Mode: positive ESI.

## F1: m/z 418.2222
+++ [>33%] | 358.201 [C21H28NO4+ loss of C2H4O2]	418.223 [C23H32NO6+ precursor]
++ [8-33%] | 74.097 [C4H12N+]	400.213 [C23H30NO5+ loss of H2O]
+ [<8%] | 54.914	119.085 [C9H11+]	182.045	312.195	400.155
What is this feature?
Composition C23H32NO6+; not identified further. Eluted at 5.0 min.

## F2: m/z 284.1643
+++ [>33%] | 193.101 [C15H13+ loss of C3H9NO2]
++ [8-33%] | 165.070 [C13H9+]	167.085 [C13H11+]
+ [<8%] | 178.078	179.086 [C14H11+]	221.133 [C17H17+ loss of CH5NO2]	249.127 [C18H17O+ loss of H2O + NH3]	266.154	267.138	284.166 [C18H22NO2+ precursor]
What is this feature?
Composition C18H22NO2+; not identified further. Eluted at 5.0 min.

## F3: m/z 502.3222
+++ [>33%] | 103.039 [C4H7O3+]
++ [8-33%] | 59.050 [C3H7O+]	74.097	87.044 [C4H7O2+]	89.060 [C4H9O2+]	147.065 [C6H11O4+]
+ [<8%] | 117.091	121.086 [C5H13O3+]	131.070	133.086 [C6H13O3+]	163.097	172.801	207.122 [C9H19O5+]	219.065 [C12H11O4+]	224.983	235.118	495.877
Annotation?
C22H48NO11+; most likely C22H44O11 as [M+NH4]+. No structure assigned. Eluted at 5.1 min.
Structure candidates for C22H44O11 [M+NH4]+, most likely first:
  CC(C)(C)OC(=O)COCCOCCOCCOCCOCCOCCOCCOCCO, p=0.34
  COCCOCCOCCOCCOCCOCCOCCOCCOCC(=O)OC(C)C (in silico), p=0.06
  not listed, p=0.60

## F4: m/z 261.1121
+++ [>33%] | 189.055 [C11H9O3+ loss of C4H8O]
++ [8-33%] | 131.049 [C9H7O+]	243.102 [C15H15O3+ loss of H2O]
+ [<8%] | 55.055	69.034	105.070	113.060 [C6H9O2+]	131.086	145.102	155.106	159.044 [C10H7O2+]	159.081	159.117	161.060	169.101	173.096	173.133	187.039	187.075	187.112 [C13H15O+ loss of C2H2O3]	201.055	201.092 [C13H13O2+ loss of C2H4O2]	201.127	215.070	215.106 [C14H15O2+ loss of CH2O2]	215.142	243.137	261.113 [C15H17O4+ precursor]
What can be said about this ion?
C15H17O4+; most likely C15H16O4 as [M+H]+. No structure assigned. Eluted at 5.1 min.

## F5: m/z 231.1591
+++ [>33%] | 55.055 [C4H7+]	83.086 [C6H11+]	97.102 [C7H13+]	125.096 [C8H13O+]	169.123 [C10H17O2+ loss of C2H6O2]
++ [8-33%] | 59.050 [C3H7O+]	69.071 [C5H9+]	81.071 [C6H9+]	89.060 [C4H9O2+]	99.044 [C5H7O2+]	107.086 [C8H11+]	119.086 [C9H11+]	129.070 [C10H9+]	131.086 [C10H11+]	143.086 [C11H11+ loss of CH12O4]	143.107 [C8H15O2+ loss of C4H8O2]	145.101 [C11H13+ loss of CH10O4]	157.101	161.096 [C11H13O+ loss of CH10O3]	171.117	185.096	185.133	189.091	189.128	203.106	203.143	213.091	213.127
Best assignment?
Composition C12H23O4+; not identified further. Eluted at 5.1 min.

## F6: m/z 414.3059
+++ [>33%] | 89.060 [C4H9O2+]
++ [8-33%] | 59.050 [C3H7O+]	74.097	147.102 [C7H15O3+]
+ [<8%] | 57.034	85.065	87.044 [C4H7O2+]	95.049	99.045	103.039 [C4H7O3+]	103.075 [C5H11O2+]	105.070	117.091 [C6H13O2+]	124.076	133.086	173.096	205.143	333.131
Annotation?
Composition C19H44NO8+; not identified further. Eluted at 5.1 min.

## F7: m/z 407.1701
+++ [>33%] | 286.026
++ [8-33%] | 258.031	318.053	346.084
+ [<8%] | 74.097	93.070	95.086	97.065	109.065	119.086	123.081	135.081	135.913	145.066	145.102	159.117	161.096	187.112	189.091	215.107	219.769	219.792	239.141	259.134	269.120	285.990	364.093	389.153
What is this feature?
Not annotated. Eluted at 5.2 min.

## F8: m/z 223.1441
+++ [>33%] | 223.144 [C12H19N2O2+ precursor]
++ [8-33%] | 83.086 [C6H11+]	96.045 [C5H6NO+]	98.060 [C5H8NO+]	126.091 [C7H12NO+ loss of C5H7NO]	136.076 [C8H10NO+ loss of C4H9NO]	150.091 [C9H12NO+ loss of C3H7NO]	178.122 [C11H16NO+ loss of CH3NO]
+ [<8%] | 55.055 [C4H7+]	69.070 [C5H9+]	70.066 [C4H8N+]	81.070 [C6H9+]	93.070 [C7H9+]	107.086 [C8H11+]	108.081 [C7H10N+]	109.065 [C7H9O+]	109.101 [C8H13+]	121.101 [C9H13+]	122.060 [C7H8NO+]	123.081 [C8H11O+]	125.071 [C6H9N2O+ loss of C6H10O]	149.059 [C9H9O2+ loss of C3H10N2]	149.096 [C10H13O+ loss of C2H6N2O]	163.075 [C10H11O2+ loss of C2H8N2]	163.111 [C11H15O+ loss of CH4N2O]	177.091 [C11H13O2+ loss of CH6N2]	205.136	206.118 [C12H16NO2+ loss of NH3]
What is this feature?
Composition C12H19N2O2+; not identified further. Eluted at 5.2 min.

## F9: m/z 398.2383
+++ [>33%] | 59.050 [C3H7O+]	117.055 [C5H9O3+]
++ [8-33%] | 74.097	87.045 [C4H7O2+]	131.070 [C6H11O3+]
+ [<8%] | 89.060	103.075	117.091	175.097
Annotation?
C17H36NO9+; most likely C17H32O9 as [M+NH4]+. No structure assigned. Eluted at 5.2 min.

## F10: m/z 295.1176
+++ [>33%] | 159.117 [C12H15+]	187.112 [C13H15O+]	215.107 [C14H15O2+ loss of CH4O4]
++ [8-33%] | 81.070 [C6H9+]	105.070 [C8H9+]	119.086 [C9H11+]	131.085 [C10H11+]	143.085 [C11H11+]	145.101 [C11H13+]	157.101 [C12H13+]	159.080 [C11H11O+]	161.096 [C11H13O+]	169.101 [C13H13+]	185.096 [C13H13O+]	189.091 [C12H13O2+]	203.107 [C13H15O2+ loss of C2H4O4]	213.090	231.102 [C14H15O3+ loss of CH2O2 + H2O]	231.137	259.095	277.103	277.151
+ [<8%] | 71.049 [C4H7O+]	109.101 [C8H13+]	171.080 [C12H11O+]	171.117 [C13H15+]	203.143	219.113
Best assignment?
C15H19O6+; most likely C15H18O6 as [M+H]+. No structure assigned. Eluted at 5.2 min.

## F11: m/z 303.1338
+++ [>33%] | 257.128 [C15H17N2O2+ loss of CH2O2]	285.123
++ [8-33%] | 229.135 [C14H17N2O+ loss of C2H2O3]	243.113 [C14H15N2O2+ loss of C2H4O2]
+ [<8%] | 95.086	105.070	107.086	157.101	159.081	159.116	161.096	169.101	171.117	173.096	183.117 [C14H15+]	197.097	197.133	201.091	212.106	215.081 [C12H11N2O2+ loss of C4H8O2]	215.107	228.090	229.095	239.106	240.102	242.104	243.138	257.154
Best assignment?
C16H19N2O4+; most likely C16H18N2O4 as [M+H]+. No structure assigned. Eluted at 5.2 min.
Structure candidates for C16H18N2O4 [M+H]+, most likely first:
  C=CC1=C(C)C(=CC2=C(C)C(CCC(=O)O)C(=O)N2)NC1=O, p=0.08
  C=CC1=C(C)C(=O)NC1=CC1=C(C)C(CCC(=O)O)C(=O)N1, p=0.05
  not listed, p=0.87

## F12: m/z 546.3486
+++ [>33%] | 103.039 [C4H7O3+]
++ [8-33%] | 59.050 [C3H7O+]	74.097	87.044 [C4H7O2+]	89.060 [C4H9O2+]	217.974
+ [<8%] | 133.086 [C6H13O3+]	147.065 [C6H11O4+]	275.880	303.313
Identity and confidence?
C24H52NO12+; most likely C24H48O12 as [M+NH4]+. No structure assigned. Class: Carboxylic acids and derivatives. Eluted at 5.3 min.
Structure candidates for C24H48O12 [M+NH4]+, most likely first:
  CC(C)(C)OC(=O)COCCOCCOCCOCCOCCOCCOCCOCCOCCO, p=0.49
  not listed, p=0.51

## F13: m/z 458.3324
+++ [>33%] | 59.050 [C3H7O+]	74.097	89.060 [C4H9O2+]	133.086 [C6H13O3+]
++ [8-33%] | 87.044 [C4H7O2+]	218.098	218.124
+ [<8%] | 57.034 [C3H5O+]	57.070 [C4H9+]	74.968	117.091 [C6H13O2+]	184.084	188.891	191.127 [C9H19O4+]	195.098	303.338	379.305
Annotation?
Composition C21H48NO9+; not identified further. Class: Organooxygen compounds. Eluted at 5.3 min.

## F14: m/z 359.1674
+++ [>33%] | 287.146 [C12H24NaO6+ loss of C3H4O2]	359.167 [C15H28NaO8+ precursor]
++ [8-33%] | 215.125 [C9H20NaO4+]
+ [<8%] | 267.139	285.149	295.133	313.144
Best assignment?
C15H28NaO8+; most likely C15H28O8 as [M+Na]+. No structure assigned. Eluted at 5.3 min.
Structure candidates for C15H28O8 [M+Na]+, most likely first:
  C=COCCOCCOCCOCCOCCOCCC(=O)O, p=0.19
  O=C(O)CCOCCOCCCCCOCCOCCC(=O)O (in silico), p=0.03
  not listed, p=0.78

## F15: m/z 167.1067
+++ [>33%] | 55.055 [C4H7+]	57.071 [C4H9+]	69.071 [C5H9+ loss of C5H6O2]	83.086 [C6H11+ loss of C4H4O2]	107.086 [C8H11+ loss of C2H4O2]	121.101 [C9H13+ loss of CH2O2]	139.112 [C9H15O+ loss of CO]	167.107 [C10H15O2+ precursor]
++ [8-33%] | 55.019 [C3H3O+]	67.055 [C5H7+]	68.998 [C3HO2+ loss of C7H14]	69.034 [C4H5O+ loss of C6H10O]	79.055 [C6H7+ loss of C4H8O2]	81.070 [C6H9+ loss of C4H6O2]	83.050 [C5H7O+ loss of C5H8O]	93.070 [C7H9+ loss of C3H6O2]	95.086 [C7H11+ loss of C3H4O2]	97.029 [C5H5O2+ loss of C5H10]	97.065 [C6H9O+ loss of C4H6O]	97.101 [C7H13+ loss of C3H2O2]	99.044 [C5H7O2+ loss of C5H8]	109.065 [C7H9O+ loss of C3H6O]	111.044 [C6H7O2+ loss of C4H8]	121.065 [C8H9O+ loss of C2H6O]	125.060 [C7H9O2+ loss of C3H6]	125.096 [C8H13O+ loss of C2H2O]	149.096 [C10H13O+ loss of H2O]
+ [<8%] | 105.070 [C8H9+ loss of C2H6O2]
Annotation?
Composition C10H15O2+; not identified further. Eluted at 5.3 min.

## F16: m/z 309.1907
+++ [>33%] | 59.050 [C3H7O+]	89.060 [C4H9O2+]	103.039 [C4H7O3+]	103.076 [C5H11O2+]
++ [8-33%] | 55.055 [C4H7+]	57.071 [C4H9+]	87.045 [C4H7O2+]	101.096 [C6H13O+]
+ [<8%] | 73.065 [C4H9O+]	83.086 [C6H11+]	107.071	121.086 [C5H13O3+]	131.071 [C6H11O3+]	133.086 [C6H13O3+]	145.122 [C8H17O2+]	147.065	147.102	217.124	245.118
What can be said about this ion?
C14H29O7+; most likely C14H28O7 as [M+H]+. No structure assigned. Eluted at 5.3 min.
Structure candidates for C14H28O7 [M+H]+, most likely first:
  2-[2-[2-[2-(2-butoxyethoxy)ethoxy]ethoxy]ethoxy]acetic acid, CCCCOCCOCCOCCOCCOCC(=O)O, p=0.41
  not listed, p=0.59

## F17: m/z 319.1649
+++ [>33%] | 148.076 [C9H10NO+]	166.086 [C9H12NO2+]	194.081 [C10H12NO3+]
++ [8-33%] | 273.155
+ [<8%] | 93.070	106.066	107.086	119.086	124.076 [C7H10NO+]	134.060	135.068	135.080	136.075	145.101	149.083	159.116	171.116	176.070 [C10H10NO2+]	178.086	185.096	185.132 [C14H17+]	213.127	217.994	227.143	231.150	255.137	259.138	301.147
What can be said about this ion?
C17H23N2O4+; most likely C17H22N2O4 as [M+H]+. No structure assigned. Eluted at 5.3 min.

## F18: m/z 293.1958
+++ [>33%] | 89.060 [C4H9O2+]	101.060 [C5H9O2+]	133.086 [C6H13O3+]
++ [8-33%] | 55.055 [C4H7+]	59.050 [C3H7O+]	69.070 [C5H9+]	83.086 [C6H11+]	107.086 [C8H11+]	119.085 [C9H11+]	125.096 [C8H13O+]	159.080 [C11H11O+]	159.117 [C12H15+]	169.122	173.096	173.132 [C13H17+]	187.112	201.127	220.201	229.123
+ [<8%] | 99.044 [C5H7O2+]	135.080 [C9H11O+]	145.101 [C11H13+]	155.107 [C9H15O2+]	205.122 [C13H17O2+ loss of CH12O4]	219.138	233.117	247.132	275.128
Annotation?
C14H29O6+; most likely C14H28O6 as [M+H]+. No structure assigned. Eluted at 5.3 min.

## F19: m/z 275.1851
+++ [>33%] | 89.060 [C4H9O2+]	133.086 [C6H13O3+]
++ [8-33%] | 99.044 [C5H7O2+]	125.096 [C8H13O+]	169.122 [C10H17O2+]
+ [<8%] | 55.055 [C4H7+]	69.071 [C5H9+]	81.070	83.086 [C6H11+]	97.065	97.101	107.085	145.101	150.092	155.085	157.101	159.116	183.117	187.075	187.112	201.091	201.127	215.107	215.143	220.863	229.122	229.158	257.116
What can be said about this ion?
Composition C14H27O5+; not identified further. Eluted at 5.4 min.

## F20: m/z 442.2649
+++ [>33%] | 59.050 [C3H7O+]	74.097	87.045 [C4H7O2+]	103.039 [C4H7O3+]	131.070 [C6H11O3+]
++ [8-33%] | 57.070 [C4H9+]	89.060 [C4H9O2+]	101.060 [C5H9O2+]	103.075 [C5H11O2+]	117.054 [C5H9O3+]	207.092
+ [<8%] | 84.068	105.070 [C8H9+]	141.091 [C8H13O2+]	141.111	165.091 [C10H13O2+]
What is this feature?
Composition C19H40NO10+; not identified further. Class: Carboxylic acids and derivatives. Eluted at 5.4 min.

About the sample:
Source given for the study: environmental samples
MS platform: Q Exactive HF
Preparation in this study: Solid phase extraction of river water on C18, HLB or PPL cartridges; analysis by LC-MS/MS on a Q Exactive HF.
Sample metadata: extract: C18 solid phase extraction; material: river water dissolved organic matter
Dataset: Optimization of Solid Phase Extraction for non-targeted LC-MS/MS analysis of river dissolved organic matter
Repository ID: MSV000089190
